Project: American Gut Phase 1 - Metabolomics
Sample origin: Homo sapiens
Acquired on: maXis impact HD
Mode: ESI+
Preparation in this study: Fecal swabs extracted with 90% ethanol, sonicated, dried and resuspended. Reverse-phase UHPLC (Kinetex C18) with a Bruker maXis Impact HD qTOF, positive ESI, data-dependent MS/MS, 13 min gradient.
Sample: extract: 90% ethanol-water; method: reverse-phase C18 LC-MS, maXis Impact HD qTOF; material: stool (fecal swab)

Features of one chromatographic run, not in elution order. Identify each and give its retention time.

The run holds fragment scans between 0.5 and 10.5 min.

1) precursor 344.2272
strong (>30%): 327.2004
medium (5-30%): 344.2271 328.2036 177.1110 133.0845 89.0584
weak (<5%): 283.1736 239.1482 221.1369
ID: [M+NH4]+ of C14H30O8: heptaethylene glycol, OCCOCCOCCOCCOCCOCCOCCO. Class: Organooxygen compounds. Retention time: 2.30 min.
Structure candidates for C14H30O8 [M+NH4]+, most likely first: heptaethylene glycol, OCCOCCOCCOCCOCCOCCOCCO, p=97%; not listed, p=3%

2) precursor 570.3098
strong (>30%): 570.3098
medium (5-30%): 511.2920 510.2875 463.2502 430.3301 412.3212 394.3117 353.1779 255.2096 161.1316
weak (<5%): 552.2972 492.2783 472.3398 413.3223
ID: C29H48NO8S+; most likely C29H47NO8S as [M+H]+. No structure assigned. Class: Steroids and steroid derivatives. Retention time: 3.72 min.

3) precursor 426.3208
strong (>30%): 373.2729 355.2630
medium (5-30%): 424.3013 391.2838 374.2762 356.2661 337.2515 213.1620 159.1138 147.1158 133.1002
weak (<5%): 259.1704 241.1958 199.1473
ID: Level 3: C24H40O5 | [M+NH4]+ | cholic acid or isomer | CC(CCC(=O)O)C1CCC2C3C(O)CC4CC(O)CCC4(C)C3CC(O)C12C. (Lipids and lipid-like molecules / Steroids and steroid derivatives). Retention time: 4.02 min.

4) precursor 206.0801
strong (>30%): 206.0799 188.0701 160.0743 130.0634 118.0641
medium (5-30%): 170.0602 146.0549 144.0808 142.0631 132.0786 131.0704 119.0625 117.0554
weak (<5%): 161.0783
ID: Peaks explained: 188.0701 C11H10NO2+, 160.0743 C10H10NO+, 144.0808 C10H10N+, 142.0631 C10H8N+, 130.0634 C9H8N+, 118.0641 C8H8N+. Neutral formula C11H11NO3 ([M+H]+); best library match Indolelactic acid, SMILES c12ccccc1[nH]cc2CC(O)C(=O)O. Compound class: Organoheterocyclic compounds > Indoles and derivatives. Retention time: 2.76 min.

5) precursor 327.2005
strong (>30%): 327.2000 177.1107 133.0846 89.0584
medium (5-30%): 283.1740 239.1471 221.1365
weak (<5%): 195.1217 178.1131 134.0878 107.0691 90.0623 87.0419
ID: Ion formula C14H31O8+; adduct and structure open. Class: Organooxygen compounds. Retention time: 2.30 min.

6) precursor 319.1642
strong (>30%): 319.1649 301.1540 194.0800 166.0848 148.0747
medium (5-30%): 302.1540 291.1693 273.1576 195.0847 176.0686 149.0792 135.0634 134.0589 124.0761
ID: Ion formula C17H23N2O4+; adduct and structure open. Retention time: 3.42 min.

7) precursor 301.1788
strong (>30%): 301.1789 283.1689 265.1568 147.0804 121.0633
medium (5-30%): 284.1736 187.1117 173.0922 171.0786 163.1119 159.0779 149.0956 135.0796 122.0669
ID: Fragment formulas: 283.1689 C19H23O2+, 265.1568 C19H21O+, 149.0956 C10H13O+, 147.0804 C10H11O+, 135.0796 C9H11O+, 121.0633 C8H9O+. Ion formula C19H25O3+; adduct and structure open. Class: Steroids and steroid derivatives. Retention time: 3.64 min.

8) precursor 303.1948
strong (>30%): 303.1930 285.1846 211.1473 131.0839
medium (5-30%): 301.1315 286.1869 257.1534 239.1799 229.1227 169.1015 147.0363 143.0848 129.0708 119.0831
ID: Ion formula C19H27O3+; adduct and structure open. Retention time: 2.86 min.

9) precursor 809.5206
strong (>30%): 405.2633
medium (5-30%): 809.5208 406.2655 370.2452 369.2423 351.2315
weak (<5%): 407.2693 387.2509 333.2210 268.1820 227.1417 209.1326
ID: Peaks explained: 405.2633 C24H37O5+, 369.2423 C24H33O3+, 351.2315 C24H31O2+, 333.2210 C24H29O+. Ion formula C48H73O10+; adduct and structure open. Class: Steroids and steroid derivatives. Retention time: 4.19 min.

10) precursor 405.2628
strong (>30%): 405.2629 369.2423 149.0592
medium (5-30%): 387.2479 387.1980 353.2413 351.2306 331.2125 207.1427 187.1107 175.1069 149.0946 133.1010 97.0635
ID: Ion formula C24H37O5+; adduct and structure open. Class: Steroids and steroid derivatives. Retention time: 3.75 min.

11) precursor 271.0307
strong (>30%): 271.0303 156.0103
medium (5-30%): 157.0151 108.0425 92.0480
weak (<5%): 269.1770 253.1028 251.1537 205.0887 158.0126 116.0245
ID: Level 2: sulfamethizole | C9H10N4O2S2 | [M+H]+ | Cc1nnc(NS(=O)(=O)c2ccc(N)cc2)s1. Class: Benzene and substituted derivatives. Retention time: 2.44 min.

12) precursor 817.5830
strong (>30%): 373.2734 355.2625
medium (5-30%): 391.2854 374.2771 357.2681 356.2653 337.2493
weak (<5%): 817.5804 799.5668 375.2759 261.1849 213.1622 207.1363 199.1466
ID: Ion formula C48H81O10+; adduct and structure open. Class: Steroids and steroid derivatives. Retention time: 4.02 min.
Structure candidates for C24H40O5 [2M+H]+, most likely first: cholic acid, CC(CCC(=O)O)C1CCC2C3C(O)CC4CC(O)CCC4(C)C3CC(O)C12C, p=30%; not listed, p=70%

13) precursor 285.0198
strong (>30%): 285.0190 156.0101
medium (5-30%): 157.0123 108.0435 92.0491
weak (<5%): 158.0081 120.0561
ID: [M+H]+ of C10H9ClN4O2S: Sulfachloropyridazine, Nc1ccc(S(=O)(=O)Nc2ccc(Cl)nn2)cc1. Class: Benzene and substituted derivatives. Retention time: 2.76 min.
Structure candidates for C10H9ClN4O2S [M+H]+, most likely first: Sulfachloropyridazine, Nc1ccc(S(=O)(=O)Nc2ccc(Cl)nn2)cc1, p=90%; Sulfaclozine, Nc1ccc(S(=O)(=O)Nc2cncc(Cl)n2)cc1, p=4%; not listed, p=6%

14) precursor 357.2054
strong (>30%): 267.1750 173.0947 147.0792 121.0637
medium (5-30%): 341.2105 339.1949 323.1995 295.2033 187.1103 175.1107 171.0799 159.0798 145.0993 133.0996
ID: Peaks explained: 173.0947 C12H13O+, 121.0637 C8H9O+. Ion formula C22H29O4+; adduct and structure open. Class: Steroids and steroid derivatives. Retention time: 4.19 min.
